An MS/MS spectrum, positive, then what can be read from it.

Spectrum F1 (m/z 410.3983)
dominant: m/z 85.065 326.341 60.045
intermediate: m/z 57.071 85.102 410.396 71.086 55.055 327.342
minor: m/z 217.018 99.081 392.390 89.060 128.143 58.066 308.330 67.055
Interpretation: Ion formula C26H52NO2+; adduct and structure open. Retention 14.5 min.
Peaks:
  55.055 C4H7+
  57.071 C4H9+
  60.045 C2H6NO+
  71.086 C5H11+
  85.065 C5H9O+
  85.102 C6H13+
  410.396 C26H52NO2+ (precursor)

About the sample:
Source: Homo sapiens
Instrument: Q-Exactive MS
Study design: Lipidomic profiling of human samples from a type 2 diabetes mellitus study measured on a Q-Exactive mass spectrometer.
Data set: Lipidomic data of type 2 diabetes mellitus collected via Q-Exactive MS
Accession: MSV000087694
